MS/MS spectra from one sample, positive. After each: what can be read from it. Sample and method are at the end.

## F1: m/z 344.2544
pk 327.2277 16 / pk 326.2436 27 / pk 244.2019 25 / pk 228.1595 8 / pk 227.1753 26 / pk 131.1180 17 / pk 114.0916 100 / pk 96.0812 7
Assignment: Likely formula C17H33N3O4 ([M+H]+, ion C17H34N3O4+). Eluted at 2.7 min.
Assigned peaks: 96.0812 C6H10N+; 114.0916 C6H12NO+; 131.1180 C6H15N2O+; 227.1753 C12H23N2O2+; 228.1595 C12H22NO3+; 244.2019 C12H26N3O2+

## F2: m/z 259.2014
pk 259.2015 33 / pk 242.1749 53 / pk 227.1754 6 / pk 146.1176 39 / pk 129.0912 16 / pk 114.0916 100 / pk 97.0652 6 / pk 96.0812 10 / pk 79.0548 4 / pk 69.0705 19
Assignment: Likely formula C13H26N2O3 ([M+H]+, ion C13H27N2O3+). Eluted at 2.2 min.
Chance of each structure for C13H26N2O3 [M+H]+: methyl 6-(6-aminohexanoylamino)hexanoate, COC(=O)CCCCCNC(=O)CCCCCN (in silico): 0.14; not listed: 0.86
Assigned peaks: 69.0705 C5H9+; 79.0548 C6H7+; 96.0812 C6H10N+; 97.0652 C6H9O+; 114.0916 C6H12NO+; 129.0912 C7H13O2+; 146.1176 C7H16NO2+; 227.1754 C12H23N2O2+ (loss of CH4O); 242.1749 C13H24NO3+ (loss of NH3); 259.2015 C13H27N2O3+ precursor

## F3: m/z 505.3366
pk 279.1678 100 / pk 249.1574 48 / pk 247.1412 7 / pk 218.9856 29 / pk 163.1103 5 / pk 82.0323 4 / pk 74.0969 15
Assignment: Unassigned. Eluted at 2.3 min.

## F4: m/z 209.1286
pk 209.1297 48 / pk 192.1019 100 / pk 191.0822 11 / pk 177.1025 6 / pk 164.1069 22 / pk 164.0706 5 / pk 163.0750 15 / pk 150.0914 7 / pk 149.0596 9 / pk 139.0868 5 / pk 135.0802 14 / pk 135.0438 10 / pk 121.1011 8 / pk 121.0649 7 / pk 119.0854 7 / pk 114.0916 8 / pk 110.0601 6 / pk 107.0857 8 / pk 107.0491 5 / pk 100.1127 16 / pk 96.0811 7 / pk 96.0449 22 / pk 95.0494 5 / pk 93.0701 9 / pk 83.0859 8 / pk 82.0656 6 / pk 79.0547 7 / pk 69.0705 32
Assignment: Composition C11H17N2O2+; not identified further. Eluted at 2.4 min.
Assigned peaks: 69.0705 C5H9+; 79.0547 C6H7+; 82.0656 C5H8N+; 83.0859 C6H11+; 93.0701 C7H9+; 95.0494 C6H7O+; 96.0449 C5H6NO+; 96.0811 C6H10N+; 100.1127 C6H14N+; 107.0491 C7H7O+; 107.0857 C8H11+; 110.0601 C6H8NO+ (loss of C5H9NO); 114.0916 C6H12NO+ (loss of C5H5NO); 119.0854 C9H11+ (loss of C2H6N2O2); 121.0649 C8H9O+ (loss of C3H8N2O); 121.1011 C9H13+ (loss of C2H4N2O2); 135.0438 C8H7O2+ (loss of C3H10N2); 135.0802 C9H11O+ (loss of C2H6N2O); 139.0868 C7H11N2O+ (loss of C4H6O); 149.0596 C9H9O2+ (loss of C2H8N2); 150.0914 C9H12NO+ (loss of C2H5NO); 163.0750 C10H11O2+ (loss of CH6N2); 164.0706 C9H10NO2+ (loss of C2H7N); 164.1069 C10H14NO+ (loss of CH3NO); 177.1025 C10H13N2O+ (loss of CH4O); 192.1019 C11H14NO2+ (loss of NH3); 209.1297 C11H17N2O2+ precursor

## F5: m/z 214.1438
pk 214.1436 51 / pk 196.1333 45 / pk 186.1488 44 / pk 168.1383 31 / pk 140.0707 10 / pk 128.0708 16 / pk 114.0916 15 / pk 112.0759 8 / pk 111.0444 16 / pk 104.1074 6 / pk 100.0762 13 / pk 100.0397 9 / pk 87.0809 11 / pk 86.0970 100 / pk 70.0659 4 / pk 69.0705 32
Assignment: Composition C11H20NO3+; not identified further. Eluted at 2.3 min.
Assigned peaks: 69.0705 C5H9+; 70.0659 C4H8N+; 86.0970 C5H12N+; 87.0809 C5H11O+; 100.0397 C4H6NO2+; 100.0762 C5H10NO+; 104.1074 C5H14NO+; 111.0444 C6H7O2+; 112.0759 C6H10NO+; 114.0916 C6H12NO+; 128.0708 C6H10NO2+ (loss of C5H10O); 140.0707 C7H10NO2+ (loss of C4H10O); 168.1383 C10H18NO+ (loss of CH2O2); 186.1488 C10H20NO2+ (loss of CO); 196.1333 C11H18NO2+ (loss of H2O); 214.1436 C11H20NO3+ precursor

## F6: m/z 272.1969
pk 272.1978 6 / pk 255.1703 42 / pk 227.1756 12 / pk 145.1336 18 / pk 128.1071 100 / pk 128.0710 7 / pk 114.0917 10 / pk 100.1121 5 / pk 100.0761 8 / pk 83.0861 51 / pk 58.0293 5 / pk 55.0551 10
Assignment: Composition C13H26N3O3+; not identified further. Eluted at 2.4 min.
Assigned peaks: 55.0551 C4H7+; 58.0293 C2H4NO+; 83.0861 C6H11+; 100.0761 C5H10NO+; 100.1121 C6H14N+; 114.0917 C6H12NO+; 128.0710 C6H10NO2+; 128.1071 C7H14NO+; 145.1336 C7H17N2O+; 227.1756 C12H23N2O2+ (loss of CH3NO); 255.1703 C13H23N2O3+ (loss of NH3); 272.1978 C13H26N3O3+ precursor

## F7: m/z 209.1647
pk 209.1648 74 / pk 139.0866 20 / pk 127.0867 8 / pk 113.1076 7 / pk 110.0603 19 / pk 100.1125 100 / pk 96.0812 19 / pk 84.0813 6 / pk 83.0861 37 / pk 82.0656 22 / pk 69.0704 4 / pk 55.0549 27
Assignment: Composition C12H21N2O+; not identified further. Eluted at 2.2 min.
Assigned peaks: 55.0549 C4H7+; 69.0704 C5H9+; 82.0656 C5H8N+; 83.0861 C6H11+; 84.0813 C5H10N+; 96.0812 C6H10N+; 100.1125 C6H14N+; 110.0603 C6H8NO+ (loss of C6H13N); 113.1076 C6H13N2+ (loss of C6H8O); 127.0867 C6H11N2O+ (loss of C6H10); 139.0866 C7H11N2O+ (loss of C5H10); 209.1648 C12H21N2O+ precursor

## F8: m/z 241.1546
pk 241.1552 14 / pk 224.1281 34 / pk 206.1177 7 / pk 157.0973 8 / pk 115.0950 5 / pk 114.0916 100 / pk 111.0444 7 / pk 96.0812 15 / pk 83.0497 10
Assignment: Composition C12H21N2O3+; not identified further. Eluted at 2.6 min.
Assigned peaks: 83.0497 C5H7O+; 96.0812 C6H10N+; 111.0444 C6H7O2+; 114.0916 C6H12NO+; 157.0973 C7H13N2O2+ (loss of C5H8O); 206.1177 C12H16NO2+ (loss of H2O + NH3); 224.1281 C12H18NO3+ (loss of NH3); 241.1552 C12H21N2O3+ precursor

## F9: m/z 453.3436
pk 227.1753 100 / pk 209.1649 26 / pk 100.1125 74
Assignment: Composition C24H45N4O4+; not identified further. Eluted at 2.2 min.
Assigned peaks: 100.1125 C6H14N+; 209.1649 C12H21N2O+; 227.1753 C12H23N2O2+

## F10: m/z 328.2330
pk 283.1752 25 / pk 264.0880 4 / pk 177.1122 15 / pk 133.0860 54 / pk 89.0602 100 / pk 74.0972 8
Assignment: Likely formula C14H30O7 ([M+NH4]+, ion C14H34NO7+). Eluted at 2.2 min.
Chance of each structure for C14H30O7 [M+NH4]+: CCOCCOCCOCCOCCOCCOCCO: 0.48; CCC(O)COCCOCCOCCOCCOCCO: 0.03; not listed: 0.49
Assigned peaks: 89.0602 C4H9O2+; 133.0860 C6H13O3+; 177.1122 C8H17O4+; 283.1752 C12H27O7+ (loss of C2H7N)

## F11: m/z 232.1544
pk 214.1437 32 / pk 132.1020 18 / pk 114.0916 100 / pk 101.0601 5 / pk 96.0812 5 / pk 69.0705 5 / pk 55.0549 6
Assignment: Composition C11H22NO4+; not identified further. Eluted at 2.5 min.
Assigned peaks: 55.0549 C4H7+; 69.0705 C5H9+; 96.0812 C6H10N+; 101.0601 C5H9O2+; 114.0916 C6H12NO+; 132.1020 C6H14NO2+; 214.1437 C11H20NO3+ (loss of H2O)

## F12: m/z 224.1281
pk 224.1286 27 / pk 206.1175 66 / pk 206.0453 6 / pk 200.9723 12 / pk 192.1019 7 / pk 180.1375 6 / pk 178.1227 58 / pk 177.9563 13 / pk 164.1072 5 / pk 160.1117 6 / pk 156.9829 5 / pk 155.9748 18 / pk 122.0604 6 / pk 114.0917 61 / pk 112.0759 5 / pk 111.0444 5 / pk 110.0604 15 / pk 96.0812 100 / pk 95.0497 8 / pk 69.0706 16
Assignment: Composition C12H18NO3+; not identified further. Eluted at 2.2 min.
Assigned peaks: 69.0706 C5H9+; 95.0497 C6H7O+; 96.0812 C6H10N+; 110.0604 C6H8NO+; 111.0444 C6H7O2+; 112.0759 C6H10NO+; 114.0917 C6H12NO+; 122.0604 C7H8NO+; 160.1117 C11H14N+ (loss of CH2O2 + H2O); 164.1072 C10H14NO+ (loss of C2H4O2); 178.1227 C11H16NO+ (loss of CH2O2); 192.1019 C11H14NO2+ (loss of CH4O); 206.1175 C12H16NO2+ (loss of H2O); 224.1286 C12H18NO3+ precursor

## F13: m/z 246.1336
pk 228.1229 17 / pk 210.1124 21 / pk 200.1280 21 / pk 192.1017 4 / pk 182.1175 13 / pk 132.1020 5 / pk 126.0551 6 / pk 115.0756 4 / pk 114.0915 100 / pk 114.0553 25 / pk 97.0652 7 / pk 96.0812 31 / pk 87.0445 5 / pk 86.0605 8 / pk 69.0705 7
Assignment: Composition C11H20NO5+; not identified further. Eluted at 2.6 min.
Assigned peaks: 69.0705 C5H9+; 86.0605 C4H8NO+; 87.0445 C4H7O2+; 96.0812 C6H10N+; 97.0652 C6H9O+; 114.0553 C5H8NO2+; 114.0915 C6H12NO+; 115.0756 C6H11O2+; 126.0551 C6H8NO2+; 132.1020 C6H14NO2+; 182.1175 C10H16NO2+ (loss of CH2O2 + H2O); 192.1017 C11H14NO2+ (loss of 3 H2O); 200.1280 C10H18NO3+ (loss of CH2O2); 210.1124 C11H16NO3+ (loss of 2 H2O); 228.1229 C11H18NO4+ (loss of H2O)

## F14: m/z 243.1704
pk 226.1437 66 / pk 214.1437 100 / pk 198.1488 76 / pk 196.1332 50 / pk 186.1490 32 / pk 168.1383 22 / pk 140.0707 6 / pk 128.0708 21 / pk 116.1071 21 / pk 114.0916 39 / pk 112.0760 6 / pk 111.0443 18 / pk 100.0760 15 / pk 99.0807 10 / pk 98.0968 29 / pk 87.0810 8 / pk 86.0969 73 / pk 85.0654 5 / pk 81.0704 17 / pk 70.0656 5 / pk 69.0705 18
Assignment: Composition C12H23N2O3+; not identified further. Eluted at 2.3 min.
Assigned peaks: 69.0705 C5H9+; 70.0656 C4H8N+; 81.0704 C6H9+; 85.0654 C5H9O+; 86.0969 C5H12N+; 87.0810 C5H11O+; 98.0968 C6H12N+; 99.0807 C6H11O+; 100.0760 C5H10NO+; 111.0443 C6H7O2+; 112.0760 C6H10NO+; 114.0916 C6H12NO+; 116.1071 C6H14NO+; 128.0708 C6H10NO2+; 140.0707 C7H10NO2+; 168.1383 C10H18NO+ (loss of C2H5NO2); 186.1490 C10H20NO2+ (loss of C2H3NO); 196.1332 C11H18NO2+ (loss of CH5NO); 198.1488 C11H20NO2+ (loss of CH3NO); 214.1437 C11H20NO3+ (loss of CH3N); 226.1437 C12H20NO3+ (loss of NH3)

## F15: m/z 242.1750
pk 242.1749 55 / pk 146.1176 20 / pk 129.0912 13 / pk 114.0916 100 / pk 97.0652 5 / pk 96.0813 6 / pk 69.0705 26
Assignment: Composition C13H24NO3+; not identified further. Eluted at 2.2 min.
Assigned peaks: 69.0705 C5H9+; 96.0813 C6H10N+; 97.0652 C6H9O+; 114.0916 C6H12NO+; 129.0912 C7H13O2+; 146.1176 C7H16NO2+ (loss of C6H8O); 242.1749 C13H24NO3+ precursor

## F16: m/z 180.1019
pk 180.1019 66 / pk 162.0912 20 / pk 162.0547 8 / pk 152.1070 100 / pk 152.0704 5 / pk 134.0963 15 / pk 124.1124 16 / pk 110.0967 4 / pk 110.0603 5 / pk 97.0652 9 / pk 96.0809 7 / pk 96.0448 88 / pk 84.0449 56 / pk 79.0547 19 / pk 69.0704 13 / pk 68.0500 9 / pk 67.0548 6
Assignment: Composition C10H14NO2+; not identified further. Eluted at 2.4 min.
Assigned peaks: 67.0548 C5H7+; 68.0500 C4H6N+; 69.0704 C5H9+; 79.0547 C6H7+; 84.0449 C4H6NO+ (loss of C6H8O); 96.0448 C5H6NO+ (loss of C5H8O); 96.0809 C6H10N+ (loss of C4H4O2); 97.0652 C6H9O+ (loss of C4H5NO); 110.0603 C6H8NO+ (loss of C4H6O); 110.0967 C7H12N+ (loss of C3H2O2); 124.1124 C8H14N+ (loss of C2O2); 134.0963 C9H12N+ (loss of CH2O2); 152.0704 C8H10NO2+ (loss of C2H4); 152.1070 C9H14NO+ (loss of CO); 162.0912 C10H12NO+ (loss of H2O); 180.1019 C10H14NO2+ precursor

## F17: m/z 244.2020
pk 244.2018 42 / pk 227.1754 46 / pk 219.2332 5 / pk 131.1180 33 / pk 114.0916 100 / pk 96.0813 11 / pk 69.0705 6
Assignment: Composition C12H26N3O2+; not identified further. Eluted at 2.7 min.
Assigned peaks: 69.0705 C5H9+; 96.0813 C6H10N+; 114.0916 C6H12NO+; 131.1180 C6H15N2O+; 227.1754 C12H23N2O2+ (loss of NH3); 244.2018 C12H26N3O2+ precursor

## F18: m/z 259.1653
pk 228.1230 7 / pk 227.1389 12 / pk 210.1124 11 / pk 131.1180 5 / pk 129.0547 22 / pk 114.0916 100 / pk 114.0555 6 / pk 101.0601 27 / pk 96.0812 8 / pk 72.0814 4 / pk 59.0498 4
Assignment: Likely formula C12H22N2O4 ([M+H]+, ion C12H23N2O4+). Eluted at 2.6 min.
Assigned peaks: 59.0498 C3H7O+; 72.0814 C4H10N+; 96.0812 C6H10N+; 101.0601 C5H9O2+; 114.0555 C5H8NO2+; 114.0916 C6H12NO+; 129.0547 C6H9O3+; 131.1180 C6H15N2O+; 210.1124 C11H16NO3+ (loss of CH7NO); 227.1389 C11H19N2O3+ (loss of CH4O); 228.1230 C11H18NO4+ (loss of CH5N)

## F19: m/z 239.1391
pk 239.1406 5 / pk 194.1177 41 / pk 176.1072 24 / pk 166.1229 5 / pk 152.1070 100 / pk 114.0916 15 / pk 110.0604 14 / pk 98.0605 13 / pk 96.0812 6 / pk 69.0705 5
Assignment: Composition C12H19N2O3+; not identified further. Eluted at 2.7 min.
Assigned peaks: 69.0705 C5H9+; 96.0812 C6H10N+; 98.0605 C5H8NO+; 110.0604 C6H8NO+; 114.0916 C6H12NO+; 152.1070 C9H14NO+ (loss of C3H5NO2); 166.1229 C10H16NO+ (loss of C2H3NO2); 176.1072 C11H14NO+ (loss of CH5NO2); 194.1177 C11H16NO2+ (loss of CH3NO); 239.1406 C12H19N2O3+ precursor

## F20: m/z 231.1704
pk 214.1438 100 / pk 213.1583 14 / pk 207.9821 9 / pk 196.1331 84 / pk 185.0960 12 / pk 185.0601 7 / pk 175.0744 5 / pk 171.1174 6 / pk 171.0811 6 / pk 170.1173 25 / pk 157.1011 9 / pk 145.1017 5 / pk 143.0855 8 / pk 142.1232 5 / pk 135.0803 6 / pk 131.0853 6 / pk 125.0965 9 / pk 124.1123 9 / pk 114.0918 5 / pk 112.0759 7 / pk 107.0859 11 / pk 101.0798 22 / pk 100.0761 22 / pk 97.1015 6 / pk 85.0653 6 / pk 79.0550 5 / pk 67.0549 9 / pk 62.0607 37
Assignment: Likely formula C11H22N2O3 ([M+H]+, ion C11H23N2O3+). Eluted at 2.3 min.
Chance of each structure for C11H22N2O3 [M+H]+: N'-(2-hydroxyethyl)nonanediamide, NC(=O)CCCCCCCC(=O)NCCO: 0.50; not listed: 0.50
Assigned peaks: 62.0607 C2H8NO+; 67.0549 C5H7+; 79.0550 C6H7+; 85.0653 C5H9O+; 97.1015 C7H13+; 100.0761 C5H10NO+; 107.0859 C8H11+; 112.0759 C6H10NO+; 114.0918 C6H12NO+; 124.1123 C8H14N+; 125.0965 C8H13O+; 131.0853 C10H11+; 135.0803 C9H11O+ (loss of C2H12N2O2); 142.1232 C8H16NO+ (loss of C3H7NO2); 170.1173 C9H16NO2+ (loss of C2H7NO); 196.1331 C11H18NO2+ (loss of H2O + NH3); 214.1438 C11H20NO3+ (loss of NH3)

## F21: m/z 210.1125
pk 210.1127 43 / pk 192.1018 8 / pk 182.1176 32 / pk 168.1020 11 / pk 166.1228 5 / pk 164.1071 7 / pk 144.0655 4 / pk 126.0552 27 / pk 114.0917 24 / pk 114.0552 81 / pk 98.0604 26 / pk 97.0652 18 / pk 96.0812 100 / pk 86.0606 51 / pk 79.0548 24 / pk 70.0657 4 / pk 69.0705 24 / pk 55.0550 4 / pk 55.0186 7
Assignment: Composition C11H16NO3+; not identified further. Eluted at 2.6 min.
Assigned peaks: 55.0186 C3H3O+; 55.0550 C4H7+; 69.0705 C5H9+; 70.0657 C4H8N+; 79.0548 C6H7+; 86.0606 C4H8NO+; 96.0812 C6H10N+; 97.0652 C6H9O+; 98.0604 C5H8NO+; 114.0552 C5H8NO2+ (loss of C6H8O); 114.0917 C6H12NO+ (loss of C5H4O2); 126.0552 C6H8NO2+ (loss of C5H8O); 144.0655 C6H10NO3+ (loss of C5H6); 164.1071 C10H14NO+ (loss of CH2O2); 166.1228 C10H16NO+ (loss of CO2); 168.1020 C9H14NO2+ (loss of C2H2O); 182.1176 C10H16NO2+ (loss of CO); 192.1018 C11H14NO2+ (loss of H2O); 210.1127 C11H16NO3+ precursor

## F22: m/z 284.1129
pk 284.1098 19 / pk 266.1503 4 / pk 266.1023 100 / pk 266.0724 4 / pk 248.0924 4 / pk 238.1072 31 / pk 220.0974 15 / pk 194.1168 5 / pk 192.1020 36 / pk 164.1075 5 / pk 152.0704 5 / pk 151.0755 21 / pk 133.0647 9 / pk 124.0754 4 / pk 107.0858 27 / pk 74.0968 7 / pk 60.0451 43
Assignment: Likely formula C13H17NO6 ([M+H]+, ion C13H18NO6+). Eluted at 2.5 min.
Assigned peaks: 60.0451 C2H6NO+; 74.0968 C4H12N+; 107.0858 C8H11+; 124.0754 C7H10NO+; 133.0647 C9H9O+; 151.0755 C9H11O2+; 152.0704 C8H10NO2+; 164.1075 C10H14NO+; 192.1020 C11H14NO2+ (loss of C2H4O4); 220.0974 C12H14NO3+ (loss of CH2O2 + H2O); 248.0924 C13H14NO4+ (loss of 2 H2O); 266.1023 C13H16NO5+ (loss of H2O)

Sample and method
Source given for the study: environmental samples
Acquired on: Q Exactive
Preparation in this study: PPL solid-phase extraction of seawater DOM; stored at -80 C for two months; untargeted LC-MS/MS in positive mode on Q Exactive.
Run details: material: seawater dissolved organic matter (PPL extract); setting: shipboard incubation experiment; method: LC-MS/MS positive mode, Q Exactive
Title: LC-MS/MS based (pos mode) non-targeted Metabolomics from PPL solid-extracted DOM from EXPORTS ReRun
Keywords: dom, EXPORTS, Marine Metabolomics
